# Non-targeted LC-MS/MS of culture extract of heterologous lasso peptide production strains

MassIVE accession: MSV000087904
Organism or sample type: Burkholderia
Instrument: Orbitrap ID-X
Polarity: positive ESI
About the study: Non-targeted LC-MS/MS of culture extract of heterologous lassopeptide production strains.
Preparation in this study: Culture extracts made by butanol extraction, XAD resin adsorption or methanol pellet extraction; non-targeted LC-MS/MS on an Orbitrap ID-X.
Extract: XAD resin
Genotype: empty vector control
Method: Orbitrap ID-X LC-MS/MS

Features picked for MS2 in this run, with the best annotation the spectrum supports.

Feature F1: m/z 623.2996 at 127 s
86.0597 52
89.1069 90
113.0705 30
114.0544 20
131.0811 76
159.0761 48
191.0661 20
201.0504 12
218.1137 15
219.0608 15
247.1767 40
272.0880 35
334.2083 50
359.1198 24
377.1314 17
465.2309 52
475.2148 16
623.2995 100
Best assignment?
Likely formula C23H42N8O12 ([M+H]+, ion C23H43N8O12+). Class: Carboxylic acids and derivatives.
Peak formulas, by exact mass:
  m/z 623.2995 C23H43N8O12+ (precursor)
  m/z 475.2148 C18H31N6O9+
  m/z 465.2309 C17H33N6O9+
  m/z 377.1314 C13H21N4O9+
  m/z 334.2083 C13H28N5O5+
  m/z 272.0880 C10H14N3O6+
  m/z 247.1767 C10H23N4O3+
  m/z 219.0608 C7H11N2O6+
  m/z 218.1137 C8H16N3O4+
  m/z 201.0504 C7H9N2O5+
  m/z 191.0661 C6H11N2O5+
  m/z 159.0761 C6H11N2O3+
  m/z 131.0811 C5H11N2O2+
  m/z 114.0544 C5H8NO2+
  m/z 113.0705 C5H9N2O+
  m/z 89.1069 C4H13N2+
  m/z 86.0597 C4H8NO+
Structure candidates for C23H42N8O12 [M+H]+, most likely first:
  Malleobactin X, NCCCCNC(=O)C(CCCN(O)C=O)NC(=O)C(CO)NC(=O)C(NC(=O)C(N)CCCN(O)C=O)C(O)C(=O)O 0.18
  Malleobactin B, NCCCCNC(=O)C(CCCN(O)C=O)NC(=O)C(CO)NC(=O)C(NC(=O)C(CCCNO)NC=O)C(O)C(=O)O 0.15
  not listed 0.67

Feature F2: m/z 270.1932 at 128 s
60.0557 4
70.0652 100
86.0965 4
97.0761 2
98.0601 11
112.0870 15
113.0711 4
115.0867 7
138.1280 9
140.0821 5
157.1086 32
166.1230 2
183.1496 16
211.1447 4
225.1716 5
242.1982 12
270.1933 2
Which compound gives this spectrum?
Composition C12H24N5O2+; not identified further. Class: Carboxylic acids and derivatives.
Peak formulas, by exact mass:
  m/z 270.1933 C12H24N5O2+ (precursor)
  m/z 242.1982 C11H24N5O+ (loss of CO)
  m/z 225.1716 C11H21N4O+ (loss of CH3NO)
  m/z 211.1447 C11H19N2O2+ (loss of CH5N3)
  m/z 183.1496 C10H19N2O+ (loss of C2H5N3O)
  m/z 157.1086 C6H13N4O+
  m/z 140.0821 C6H10N3O+
  m/z 138.1280 C9H16N+
  m/z 115.0867 C5H11N2O+
  m/z 113.0711 C5H9N2O+
  m/z 112.0870 C5H10N3+
  m/z 98.0601 C5H8NO+
  m/z 86.0965 C5H12N+
  m/z 70.0652 C4H8N+

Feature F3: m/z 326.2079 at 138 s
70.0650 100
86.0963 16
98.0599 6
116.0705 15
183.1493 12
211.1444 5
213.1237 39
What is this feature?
Composition C16H28N3O4+; not identified further. Class: Polypeptides. Possibly formed in the source.
Peak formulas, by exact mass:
  m/z 213.1237 C10H17N2O3+
  m/z 211.1444 C11H19N2O2+
  m/z 183.1493 C10H19N2O+
  m/z 116.0705 C5H10NO2+
  m/z 98.0599 C5H8NO+
  m/z 86.0963 C5H12N+
  m/z 70.0650 C4H8N+

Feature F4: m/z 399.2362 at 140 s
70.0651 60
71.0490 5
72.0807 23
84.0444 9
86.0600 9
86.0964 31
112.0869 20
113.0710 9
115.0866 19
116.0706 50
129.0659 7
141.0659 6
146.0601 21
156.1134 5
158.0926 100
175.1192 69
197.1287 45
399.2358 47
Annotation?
Likely formula C17H30N6O5 ([M+H]+, ion C17H31N6O5+). Class: Polypeptides.
Peak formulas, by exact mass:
  m/z 399.2358 C17H31N6O5+ (precursor)
  m/z 197.1287 C10H17N2O2+
  m/z 175.1192 C6H15N4O2+
  m/z 158.0926 C6H12N3O2+
  m/z 156.1134 C7H14N3O+
  m/z 146.0601 C9H8NO+
  m/z 141.0659 C6H9N2O2+
  m/z 129.0659 C5H9N2O2+
  m/z 116.0706 C5H10NO2+
  m/z 115.0866 C5H11N2O+
  m/z 113.0710 C5H9N2O+
  m/z 112.0869 C5H10N3+
  m/z 86.0964 C5H12N+
  m/z 86.0600 C4H8NO+
  m/z 84.0444 C4H6NO+
  m/z 72.0807 C4H10N+
  m/z 71.0490 C4H7O+
  m/z 70.0651 C4H8N+
Structure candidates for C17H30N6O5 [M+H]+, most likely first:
  CC(C)CC(NC(=O)C1CCC(=O)N1)C(=O)NC(CCCN=C(N)N)C(=O)O 0.45
  Pyroglutamylisoleucylarginine, CCC(C)C(NC(=O)C1CCC(=O)N1)C(=O)NC(CCCN=C(N)N)C(=O)O 0.12
  not listed 0.43

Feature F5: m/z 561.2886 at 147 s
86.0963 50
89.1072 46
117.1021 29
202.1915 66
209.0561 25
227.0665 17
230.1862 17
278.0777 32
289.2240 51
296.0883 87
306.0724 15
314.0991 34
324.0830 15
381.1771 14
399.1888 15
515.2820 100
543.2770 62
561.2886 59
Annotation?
Likely formula C23H40N6O10 ([M+H]+, ion C23H41N6O10+).
Peak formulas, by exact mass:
  m/z 561.2886 C23H41N6O10+ (precursor)
  m/z 543.2770 C23H39N6O9+ (loss of H2O)
  m/z 515.2820 C22H39N6O8+ (loss of CH2O2)
  m/z 324.0830 C15H16O8+•
  m/z 314.0991 C12H16N3O7+
  m/z 306.0724 C13H12N3O6+
  m/z 296.0883 C12H14N3O6+
  m/z 289.2240 C13H29N4O3+
  m/z 278.0777 C12H12N3O5+
  m/z 230.1862 C11H24N3O2+
  m/z 227.0665 C9H11N2O5+
  m/z 209.0561 C9H9N2O4+
  m/z 202.1915 C10H24N3O+
  m/z 117.1021 C5H13N2O+
  m/z 89.1072 C4H13N2+
  m/z 86.0963 C5H12N+

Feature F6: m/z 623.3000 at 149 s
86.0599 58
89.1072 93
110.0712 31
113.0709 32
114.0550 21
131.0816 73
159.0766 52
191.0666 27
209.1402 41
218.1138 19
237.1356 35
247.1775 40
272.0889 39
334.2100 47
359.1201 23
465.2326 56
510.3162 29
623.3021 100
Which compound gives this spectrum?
Likely formula C23H42N8O12 ([M+H]+, ion C23H43N8O12+). Class: Carboxylic acids and derivatives.
Peak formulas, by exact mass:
  m/z 623.3021 C23H43N8O12+ (precursor)
  m/z 359.1201 C13H19N4O8+
  m/z 247.1775 C10H23N4O3+
  m/z 237.1356 C11H17N4O2+
  m/z 218.1138 C8H16N3O4+
  m/z 209.1402 C10H17N4O+
  m/z 191.0666 C6H11N2O5+
  m/z 159.0766 C6H11N2O3+
  m/z 131.0816 C5H11N2O2+
  m/z 114.0550 C5H8NO2+
  m/z 113.0709 C5H9N2O+
  m/z 110.0712 C5H8N3+
  m/z 89.1072 C4H13N2+
  m/z 86.0599 C4H8NO+
Structure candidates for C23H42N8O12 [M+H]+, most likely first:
  Malleobactin X, NCCCCNC(=O)C(CCCN(O)C=O)NC(=O)C(CO)NC(=O)C(NC(=O)C(N)CCCN(O)C=O)C(O)C(=O)O 0.18
  Malleobactin B, NCCCCNC(=O)C(CCCN(O)C=O)NC(=O)C(CO)NC(=O)C(NC(=O)C(CCCNO)NC=O)C(O)C(=O)O 0.15
  not listed 0.67

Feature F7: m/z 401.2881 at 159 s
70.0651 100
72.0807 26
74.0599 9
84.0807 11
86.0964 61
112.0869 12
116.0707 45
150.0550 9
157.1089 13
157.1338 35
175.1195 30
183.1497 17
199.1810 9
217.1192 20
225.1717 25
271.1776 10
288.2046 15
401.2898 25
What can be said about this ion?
Likely formula C18H36N6O4 ([M+H]+, ion C18H37N6O4+). Class: Polypeptides.
Peak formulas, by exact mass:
  m/z 401.2898 C18H37N6O4+ (precursor)
  m/z 225.1717 C11H21N4O+
  m/z 199.1810 C11H23N2O+
  m/z 183.1497 C10H19N2O+
  m/z 175.1195 C6H15N4O2+
  m/z 157.1338 C8H17N2O+
  m/z 157.1089 C6H13N4O+
  m/z 150.0550 C8H8NO2+
  m/z 116.0707 C5H10NO2+
  m/z 112.0869 C5H10N3+
  m/z 86.0964 C5H12N+
  m/z 84.0807 C5H10N+
  m/z 74.0599 C3H8NO+
  m/z 72.0807 C4H10N+
  m/z 70.0651 C4H8N+

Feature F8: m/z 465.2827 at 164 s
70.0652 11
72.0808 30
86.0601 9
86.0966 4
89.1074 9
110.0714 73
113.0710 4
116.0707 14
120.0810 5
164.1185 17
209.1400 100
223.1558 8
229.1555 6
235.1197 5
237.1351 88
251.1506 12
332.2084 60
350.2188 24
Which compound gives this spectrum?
Likely formula C22H36N6O5 ([M+H]+, ion C22H37N6O5+). Class: Polypeptides.
Peak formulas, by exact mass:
  m/z 350.2188 C17H28N5O3+
  m/z 332.2084 C17H26N5O2+
  m/z 251.1506 C12H19N4O2+
  m/z 237.1351 C11H17N4O2+
  m/z 235.1197 C11H15N4O2+
  m/z 229.1555 C11H21N2O3+
  m/z 223.1558 C11H19N4O+
  m/z 209.1400 C10H17N4O+
  m/z 164.1185 C9H14N3+
  m/z 120.0810 C8H10N+
  m/z 116.0707 C5H10NO2+
  m/z 113.0710 C5H9N2O+
  m/z 110.0714 C5H8N3+
  m/z 89.1074 C4H13N2+
  m/z 86.0966 C5H12N+
  m/z 86.0601 C4H8NO+
  m/z 72.0808 C4H10N+
  m/z 70.0652 C4H8N+

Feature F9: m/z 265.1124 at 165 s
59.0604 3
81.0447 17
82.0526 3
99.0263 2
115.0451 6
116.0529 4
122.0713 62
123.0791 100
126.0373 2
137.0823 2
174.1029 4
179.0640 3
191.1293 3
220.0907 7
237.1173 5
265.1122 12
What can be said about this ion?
Composition C12H17N4OS+; not identified further. Class: Diazines.
Peak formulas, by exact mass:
  m/z 265.1122 C12H17N4OS+ (precursor)
  m/z 237.1173 C11H17N4S+ (loss of CO)
  m/z 220.0907 C11H14N3S+ (loss of CH3NO)
  m/z 174.1029 C10H12N3+ (loss of C2H5NOS)
  m/z 123.0791 C6H9N3+•
  m/z 122.0713 C6H8N3+
  m/z 116.0529 C5H10NS+
  m/z 81.0447 C4H5N2+

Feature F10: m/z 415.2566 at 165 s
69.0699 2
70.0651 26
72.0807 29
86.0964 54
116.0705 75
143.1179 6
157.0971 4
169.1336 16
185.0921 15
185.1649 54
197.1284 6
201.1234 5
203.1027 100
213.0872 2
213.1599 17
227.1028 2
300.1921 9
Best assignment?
Likely formula C19H34N4O6 ([M+H]+, ion C19H35N4O6+). Class: Polypeptides.
Peak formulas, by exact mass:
  m/z 300.1921 C14H26N3O4+
  m/z 213.1599 C11H21N2O2+
  m/z 203.1027 C8H15N2O4+
  m/z 201.1234 C9H17N2O3+
  m/z 197.1284 C10H17N2O2+
  m/z 185.1649 C10H21N2O+
  m/z 185.0921 C8H13N2O3+
  m/z 169.1336 C9H17N2O+
  m/z 157.0971 C7H13N2O2+
  m/z 143.1179 C7H15N2O+
  m/z 116.0705 C5H10NO2+
  m/z 86.0964 C5H12N+
  m/z 72.0807 C4H10N+
  m/z 70.0651 C4H8N+
Structure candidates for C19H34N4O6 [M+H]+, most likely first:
  CCC(C)C(N)C(=O)NC(C(=O)N1CCCC1C(=O)NC(CO)C(=O)O)C(C)C (in silico) 0.16
  CCC(C)C(NC(=O)C(N)C(C)C)C(=O)N1CCCC1C(=O)NC(CO)C(=O)O (in silico) 0.04
  not listed 0.80

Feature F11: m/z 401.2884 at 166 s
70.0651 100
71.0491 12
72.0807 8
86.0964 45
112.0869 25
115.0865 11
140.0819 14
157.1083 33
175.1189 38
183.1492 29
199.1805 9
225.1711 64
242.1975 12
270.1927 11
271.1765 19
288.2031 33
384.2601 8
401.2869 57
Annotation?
Composition C18H37N6O4+; not identified further. Class: Polypeptides.
Peak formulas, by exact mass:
  m/z 401.2869 C18H37N6O4+ (precursor)
  m/z 384.2601 C18H34N5O4+ (loss of NH3)
  m/z 288.2031 C12H26N5O3+
  m/z 271.1765 C12H23N4O3+
  m/z 270.1927 C12H24N5O2+
  m/z 242.1975 C11H24N5O+
  m/z 225.1711 C11H21N4O+
  m/z 199.1805 C11H23N2O+
  m/z 183.1492 C10H19N2O+
  m/z 175.1189 C6H15N4O2+
  m/z 157.1083 C6H13N4O+
  m/z 140.0819 C6H10N3O+
  m/z 115.0865 C5H11N2O+
  m/z 112.0869 C5H10N3+
  m/z 86.0964 C5H12N+
  m/z 72.0807 C4H10N+
  m/z 71.0491 C4H7O+
  m/z 70.0651 C4H8N+

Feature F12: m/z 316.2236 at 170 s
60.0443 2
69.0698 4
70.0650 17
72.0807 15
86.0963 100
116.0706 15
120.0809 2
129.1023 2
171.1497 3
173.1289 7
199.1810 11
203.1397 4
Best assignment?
Likely formula C15H29N3O4 ([M+H]+, ion C15H30N3O4+).
Peak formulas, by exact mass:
  m/z 203.1397 C9H19N2O3+
  m/z 199.1810 C11H23N2O+
  m/z 173.1289 C8H17N2O2+
  m/z 116.0706 C5H10NO2+
  m/z 86.0963 C5H12N+
  m/z 72.0807 C4H10N+
  m/z 70.0650 C4H8N+
  m/z 69.0698 C5H9+

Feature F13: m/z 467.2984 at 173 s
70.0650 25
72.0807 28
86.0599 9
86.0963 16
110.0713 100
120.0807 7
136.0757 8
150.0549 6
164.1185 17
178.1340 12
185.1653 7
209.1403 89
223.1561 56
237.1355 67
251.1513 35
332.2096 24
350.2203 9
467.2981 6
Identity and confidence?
Likely formula C22H38N6O5 ([M+H]+, ion C22H39N6O5+). Class: Polypeptides.
Peak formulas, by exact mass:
  m/z 467.2981 C22H39N6O5+ (precursor)
  m/z 332.2096 C19H28N2O3+•
  m/z 251.1513 C12H19N4O2+
  m/z 237.1355 C11H17N4O2+
  m/z 223.1561 C11H19N4O+
  m/z 209.1403 C10H17N4O+
  m/z 185.1653 C10H21N2O+
  m/z 178.1340 C10H16N3+
  m/z 164.1185 C9H14N3+
  m/z 150.0549 C8H8NO2+
  m/z 136.0757 C8H10NO+
  m/z 120.0807 C8H10N+
  m/z 110.0713 C5H8N3+
  m/z 86.0963 C5H12N+
  m/z 86.0599 C4H8NO+
  m/z 72.0807 C4H10N+
  m/z 70.0650 C4H8N+

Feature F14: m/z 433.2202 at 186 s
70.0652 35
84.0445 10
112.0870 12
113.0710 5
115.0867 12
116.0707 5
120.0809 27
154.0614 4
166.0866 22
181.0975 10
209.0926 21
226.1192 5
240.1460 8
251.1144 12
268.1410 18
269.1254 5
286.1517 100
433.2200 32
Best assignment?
Likely formula C20H28N6O5 ([M+H]+, ion C20H29N6O5+). Class: Polypeptides.
Peak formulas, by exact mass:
  m/z 433.2200 C20H29N6O5+ (precursor)
  m/z 286.1517 C11H20N5O4+
  m/z 269.1254 C11H17N4O4+
  m/z 268.1410 C11H18N5O3+
  m/z 251.1144 C11H15N4O3+
  m/z 240.1460 C10H18N5O2+
  m/z 226.1192 C10H16N3O3+
  m/z 209.0926 C10H13N2O3+
  m/z 181.0975 C9H13N2O2+
  m/z 166.0866 C9H12NO2+
  m/z 154.0614 C6H8N3O2+
  m/z 120.0809 C8H10N+
  m/z 116.0707 C5H10NO2+
  m/z 115.0867 C5H11N2O+
  m/z 113.0710 C5H9N2O+
  m/z 112.0870 C5H10N3+
  m/z 84.0445 C4H6NO+
  m/z 70.0652 C4H8N+
Structure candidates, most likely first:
  N=C(N)NCCCC(NC(=O)C1CCC(=O)N1)C(=O)NC(Cc1ccccc1)C(=O)O as [M+H]+ (in silico) 0.14
  Glu-Arg-Phe, NC(N)=NCCCC(NC(=O)C(N)CCC(=O)O)C(=O)NC(Cc1ccccc1)C(=O)O as [M+H-H2O]+ 0.04
  not listed 0.82

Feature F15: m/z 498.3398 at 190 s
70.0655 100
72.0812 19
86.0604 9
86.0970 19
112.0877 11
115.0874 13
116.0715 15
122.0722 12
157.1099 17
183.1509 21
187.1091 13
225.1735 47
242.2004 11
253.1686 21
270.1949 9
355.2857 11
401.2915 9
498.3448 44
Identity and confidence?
Likely formula C23H43N7O5 ([M+H]+, ion C23H44N7O5+). Class: Polypeptides.
Peak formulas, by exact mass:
  m/z 498.3448 C23H44N7O5+ (precursor)
  m/z 122.0722 C6H8N3+
  m/z 116.0715 C5H10NO2+
  m/z 115.0874 C5H11N2O+
  m/z 112.0877 C5H10N3+
  m/z 86.0970 C5H12N+
  m/z 86.0604 C4H8NO+
  m/z 72.0812 C4H10N+
  m/z 70.0655 C4H8N+

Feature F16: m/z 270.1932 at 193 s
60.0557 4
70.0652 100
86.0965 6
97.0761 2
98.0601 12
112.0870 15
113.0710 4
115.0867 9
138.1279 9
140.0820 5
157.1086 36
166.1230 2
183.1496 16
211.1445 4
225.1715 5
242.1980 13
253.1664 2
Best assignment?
Composition C12H24N5O2+; not identified further. Class: Carboxylic acids and derivatives.
Peak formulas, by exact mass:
  m/z 242.1980 C11H24N5O+ (loss of CO)
  m/z 225.1715 C11H21N4O+ (loss of CH3NO)
  m/z 183.1496 C10H19N2O+ (loss of C2H5N3O)
  m/z 157.1086 C6H13N4O+
  m/z 140.0820 C6H10N3O+
  m/z 138.1279 C9H16N+
  m/z 115.0867 C5H11N2O+
  m/z 112.0870 C5H10N3+
  m/z 98.0601 C5H8NO+
  m/z 86.0965 C5H12N+
  m/z 70.0652 C4H8N+

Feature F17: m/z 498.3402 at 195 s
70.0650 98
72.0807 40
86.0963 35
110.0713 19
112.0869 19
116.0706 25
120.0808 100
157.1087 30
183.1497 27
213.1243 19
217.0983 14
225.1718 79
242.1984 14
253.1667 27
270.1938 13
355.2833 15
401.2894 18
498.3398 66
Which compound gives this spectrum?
Likely formula C23H43N7O5 ([M+H]+, ion C23H44N7O5+). Class: Polypeptides.
Peak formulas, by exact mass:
  m/z 498.3398 C23H44N7O5+ (precursor)
  m/z 253.1667 C12H21N4O2+
  m/z 242.1984 C11H24N5O+
  m/z 225.1718 C11H21N4O+
  m/z 217.0983 C12H13N2O2+
  m/z 213.1243 C10H17N2O3+
  m/z 183.1497 C10H19N2O+
  m/z 157.1087 C6H13N4O+
  m/z 120.0808 C8H10N+
  m/z 116.0706 C5H10NO2+
  m/z 112.0869 C5H10N3+
  m/z 110.0713 C5H8N3+
  m/z 86.0963 C5H12N+
  m/z 72.0807 C4H10N+
  m/z 70.0650 C4H8N+

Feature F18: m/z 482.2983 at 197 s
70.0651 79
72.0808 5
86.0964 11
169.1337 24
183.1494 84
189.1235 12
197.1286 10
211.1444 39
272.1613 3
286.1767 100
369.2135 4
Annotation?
Likely formula C23H39N5O6 ([M+H]+, ion C23H40N5O6+). Class: Polypeptides.
Peak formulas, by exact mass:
  m/z 286.1767 C13H24N3O4+
  m/z 211.1444 C11H19N2O2+
  m/z 197.1286 C10H17N2O2+
  m/z 189.1235 C8H17N2O3+
  m/z 183.1494 C10H19N2O+
  m/z 169.1337 C9H17N2O+
  m/z 86.0964 C5H12N+
  m/z 72.0808 C4H10N+
  m/z 70.0651 C4H8N+
Structure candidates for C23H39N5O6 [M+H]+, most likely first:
  CC(C)CC(NC(=O)C1CCCN1C(=O)C(NC(=O)C1CCCN1)C(C)C)C(=O)NCC(=O)O (in silico) 0.12
  CCC(C)C(NC(=O)C1CCCN1C(=O)C(NC(=O)C1CCCN1)C(C)C)C(=O)NCC(=O)O (in silico) 0.07
  not listed 0.81

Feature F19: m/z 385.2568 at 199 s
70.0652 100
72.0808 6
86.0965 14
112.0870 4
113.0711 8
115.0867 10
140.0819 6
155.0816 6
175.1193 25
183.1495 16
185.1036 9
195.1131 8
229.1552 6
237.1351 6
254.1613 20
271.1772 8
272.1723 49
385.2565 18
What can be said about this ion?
Composition C17H33N6O4+; not identified further.
Peak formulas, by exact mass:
  m/z 385.2565 C17H33N6O4+ (precursor)
  m/z 272.1723 C11H22N5O3+
  m/z 271.1772 C12H23N4O3+
  m/z 254.1613 C11H20N5O2+
  m/z 237.1351 C11H17N4O2+
  m/z 229.1552 C11H21N2O3+
  m/z 195.1131 C10H15N2O2+
  m/z 185.1036 C7H13N4O2+
  m/z 183.1495 C10H19N2O+
  m/z 175.1193 C6H15N4O2+
  m/z 155.0816 C7H11N2O2+
  m/z 140.0819 C6H10N3O+
  m/z 115.0867 C5H11N2O+
  m/z 113.0711 C5H9N2O+
  m/z 112.0870 C5H10N3+
  m/z 86.0965 C5H12N+
  m/z 72.0808 C4H10N+
  m/z 70.0652 C4H8N+

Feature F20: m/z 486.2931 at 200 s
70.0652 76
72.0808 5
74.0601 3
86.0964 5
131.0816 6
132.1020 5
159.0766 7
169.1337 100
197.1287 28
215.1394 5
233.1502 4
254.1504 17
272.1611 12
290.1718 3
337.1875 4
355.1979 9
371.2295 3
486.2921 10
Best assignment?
Likely formula C22H39N5O7 ([M+H]+, ion C22H40N5O7+). Class: Polypeptides.
Peak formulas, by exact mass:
  m/z 486.2921 C22H40N5O7+ (precursor)
  m/z 355.1979 C16H27N4O5+
  m/z 337.1875 C16H25N4O4+
  m/z 272.1611 C12H22N3O4+
  m/z 254.1504 C12H20N3O3+
  m/z 233.1502 C10H21N2O4+
  m/z 215.1394 C10H19N2O3+
  m/z 197.1287 C10H17N2O2+
  m/z 169.1337 C9H17N2O+
  m/z 159.0766 C6H11N2O3+
  m/z 132.1020 C6H14NO2+
  m/z 131.0816 C5H11N2O2+
  m/z 86.0964 C5H12N+
  m/z 72.0808 C4H10N+
  m/z 70.0652 C4H8N+
Structure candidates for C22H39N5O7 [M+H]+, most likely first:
  CC(C)CC(NC(=O)C(NC(=O)CNC(=O)C(NC(=O)C1CCCN1)C(C)C)C(C)O)C(=O)O (in silico) 0.12
  CCC(C)C(NC(=O)C(NC(=O)CNC(=O)C(NC(=O)C1CCCN1)C(C)C)C(C)O)C(=O)O (in silico) 0.09
  not listed 0.79

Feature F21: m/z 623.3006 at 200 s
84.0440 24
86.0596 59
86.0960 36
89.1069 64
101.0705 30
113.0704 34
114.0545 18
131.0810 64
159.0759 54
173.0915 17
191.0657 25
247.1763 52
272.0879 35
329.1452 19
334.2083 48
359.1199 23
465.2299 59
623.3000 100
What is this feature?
Likely formula C23H42N8O12 ([M+H]+, ion C23H43N8O12+). Class: Carboxylic acids and derivatives.
Peak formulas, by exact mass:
  m/z 623.3000 C23H43N8O12+ (precursor)
  m/z 465.2299 C17H33N6O9+
  m/z 334.2083 C13H28N5O5+
  m/z 272.0879 C10H14N3O6+
  m/z 247.1763 C10H23N4O3+
  m/z 191.0657 C6H11N2O5+
  m/z 173.0915 C7H13N2O3+
  m/z 159.0759 C6H11N2O3+
  m/z 131.0810 C5H11N2O2+
  m/z 114.0545 C5H8NO2+
  m/z 113.0704 C5H9N2O+
  m/z 101.0705 C4H9N2O+
  m/z 89.1069 C4H13N2+
  m/z 86.0960 C5H12N+
  m/z 86.0596 C4H8NO+
  m/z 84.0440 C4H6NO+

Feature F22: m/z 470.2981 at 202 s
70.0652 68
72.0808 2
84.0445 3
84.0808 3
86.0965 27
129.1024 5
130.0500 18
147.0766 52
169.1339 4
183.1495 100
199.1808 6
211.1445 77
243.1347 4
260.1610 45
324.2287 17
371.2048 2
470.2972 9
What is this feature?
Likely formula C22H39N5O6 ([M+H]+, ion C22H40N5O6+). Class: Polypeptides.
Peak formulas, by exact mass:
  m/z 470.2972 C22H40N5O6+ (precursor)
  m/z 324.2287 C17H30N3O3+
  m/z 260.1610 C11H22N3O4+
  m/z 211.1445 C11H19N2O2+
  m/z 199.1808 C11H23N2O+
  m/z 183.1495 C10H19N2O+
  m/z 147.0766 C5H11N2O3+
  m/z 130.0500 C5H8NO3+
  m/z 129.1024 C6H13N2O+
  m/z 86.0965 C5H12N+
  m/z 70.0652 C4H8N+

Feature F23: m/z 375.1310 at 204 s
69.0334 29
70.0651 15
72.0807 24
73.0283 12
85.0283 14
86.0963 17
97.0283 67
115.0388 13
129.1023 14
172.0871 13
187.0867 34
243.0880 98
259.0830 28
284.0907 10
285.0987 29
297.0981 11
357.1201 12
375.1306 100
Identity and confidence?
Likely formula C17H18N4O6 ([M+H]+, ion C17H19N4O6+). Class: Pteridines and derivatives.
Peak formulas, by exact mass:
  m/z 375.1306 C17H19N4O6+ (precursor)
  m/z 357.1201 C17H17N4O5+ (loss of H2O)
  m/z 297.0981 C15H13N4O3+ (loss of C2H6O3)
  m/z 285.0987 C14H13N4O3+ (loss of C3H6O3)
  m/z 284.0907 C14H12N4O3+•
  m/z 259.0830 C12H11N4O3+
  m/z 243.0880 C12H11N4O2+
  m/z 187.0867 C11H11N2O+
  m/z 172.0871 C10H10N3+
  m/z 129.1023 C6H13N2O+
  m/z 115.0388 C5H7O3+
  m/z 97.0283 C5H5O2+
  m/z 86.0963 C5H12N+
  m/z 85.0283 C4H5O2+
  m/z 73.0283 C3H5O2+
  m/z 72.0807 C4H10N+
  m/z 70.0651 C4H8N+
  m/z 69.0334 C4H5O+
Structure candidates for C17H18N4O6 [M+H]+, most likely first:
  Cc1cc2nc3c(=O)[nH]c(=O)nc-3n(CC3OC(O)C(O)C3O)c2cc1C 0.26
  Cc1cc2nc3c(=O)[nH]c(=O)nc-3n(CC(O)C(=O)C(O)CO)c2cc1C (in silico) 0.11
  Cc1cc2nc3c(=O)[nH]c(=O)nc-3n3c2c(c1C)OC(C(O)C(O)CO)C3 0.04
  not listed 0.59

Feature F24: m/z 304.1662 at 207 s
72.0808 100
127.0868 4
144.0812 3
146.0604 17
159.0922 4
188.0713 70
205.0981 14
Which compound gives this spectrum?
Tentative: Val-trp (C16H21N3O3, [M+H]+), CC(C)C(N)C(=O)NC(Cc1c[nH]c2ccccc12)C(=O)O, or a close isomer. (Organic acids and derivatives / Carboxylic acids and derivatives).
Peak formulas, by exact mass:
  m/z 205.0981 C11H13N2O2+ (loss of C5H9NO)
  m/z 188.0713 C11H10NO2+
  m/z 159.0922 C10H11N2+
  m/z 146.0604 C9H8NO+
  m/z 144.0812 C10H10N+
  m/z 127.0868 C6H11N2O+
  m/z 72.0808 C4H10N+

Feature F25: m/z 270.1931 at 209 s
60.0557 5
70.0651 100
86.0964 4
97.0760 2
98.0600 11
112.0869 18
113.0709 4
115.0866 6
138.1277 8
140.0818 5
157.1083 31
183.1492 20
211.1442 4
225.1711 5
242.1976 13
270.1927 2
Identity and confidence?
Composition C12H24N5O2+; not identified further. Class: Carboxylic acids and derivatives.
Peak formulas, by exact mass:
  m/z 270.1927 C12H24N5O2+ (precursor)
  m/z 242.1976 C11H24N5O+ (loss of CO)
  m/z 225.1711 C11H21N4O+ (loss of CH3NO)
  m/z 183.1492 C10H19N2O+ (loss of C2H5N3O)
  m/z 157.1083 C6H13N4O+
  m/z 140.0818 C6H10N3O+
  m/z 138.1277 C9H16N+
  m/z 115.0866 C5H11N2O+
  m/z 113.0709 C5H9N2O+
  m/z 112.0869 C5H10N3+
  m/z 98.0600 C5H8NO+
  m/z 86.0964 C5H12N+
  m/z 70.0651 C4H8N+

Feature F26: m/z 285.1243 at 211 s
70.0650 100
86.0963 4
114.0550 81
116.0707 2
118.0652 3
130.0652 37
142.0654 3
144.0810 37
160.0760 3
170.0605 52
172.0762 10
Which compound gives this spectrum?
Composition C16H17N2O3+; not identified further. Class: Carboxylic acids and derivatives.
Peak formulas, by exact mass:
  m/z 172.0762 C11H10NO+
  m/z 170.0605 C11H8NO+
  m/z 144.0810 C10H10N+
  m/z 130.0652 C9H8N+
  m/z 114.0550 C5H8NO2+
  m/z 70.0650 C4H8N+

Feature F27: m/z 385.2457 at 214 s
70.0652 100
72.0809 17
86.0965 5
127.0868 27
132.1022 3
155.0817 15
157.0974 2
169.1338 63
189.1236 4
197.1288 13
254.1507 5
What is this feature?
Likely formula C18H32N4O5 ([M+H]+, ion C18H33N4O5+). Class: Polypeptides.
Peak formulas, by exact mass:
  m/z 254.1507 C12H20N3O3+
  m/z 197.1288 C10H17N2O2+
  m/z 169.1338 C9H17N2O+
  m/z 155.0817 C7H11N2O2+
  m/z 127.0868 C6H11N2O+
  m/z 86.0965 C5H12N+
  m/z 72.0809 C4H10N+
  m/z 70.0652 C4H8N+

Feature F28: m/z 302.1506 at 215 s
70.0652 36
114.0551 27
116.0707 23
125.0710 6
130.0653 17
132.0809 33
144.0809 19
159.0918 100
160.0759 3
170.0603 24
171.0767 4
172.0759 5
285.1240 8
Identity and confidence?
[M+H]+ of C16H19N3O3. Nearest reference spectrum trp-pro, NC(Cc1c[nH]c2ccccc12)C(=O)N1CCCC1C(=O)O; the fit is partial, so an isomer is as likely. Belongs to Organic acids and derivatives / Carboxylic acids and derivatives.
Peak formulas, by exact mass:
  m/z 285.1240 C16H17N2O3+ (loss of NH3)
  m/z 170.0603 C11H8NO+
  m/z 159.0918 C10H11N2+
  m/z 144.0809 C10H10N+
  m/z 132.0809 C9H10N+

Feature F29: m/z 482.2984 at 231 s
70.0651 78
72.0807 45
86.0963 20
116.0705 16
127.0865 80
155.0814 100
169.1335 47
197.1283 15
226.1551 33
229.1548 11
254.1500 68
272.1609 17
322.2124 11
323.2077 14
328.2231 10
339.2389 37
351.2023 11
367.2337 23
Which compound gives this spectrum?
Likely formula C23H39N5O6 ([M+H]+, ion C23H40N5O6+). Class: Polypeptides.
Peak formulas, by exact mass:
  m/z 367.2337 C18H31N4O4+
  m/z 351.2023 C17H27N4O4+
  m/z 339.2389 C17H31N4O3+
  m/z 328.2231 C16H30N3O4+
  m/z 323.2077 C16H27N4O3+
  m/z 322.2124 C17H28N3O3+
  m/z 272.1609 C12H22N3O4+
  m/z 254.1500 C12H20N3O3+
  m/z 229.1548 C11H21N2O3+
  m/z 226.1551 C11H20N3O2+
  m/z 197.1283 C10H17N2O2+
  m/z 169.1335 C9H17N2O+
  m/z 155.0814 C7H11N2O2+
  m/z 127.0865 C6H11N2O+
  m/z 116.0705 C5H10NO2+
  m/z 86.0963 C5H12N+
  m/z 72.0807 C4H10N+
  m/z 70.0651 C4H8N+
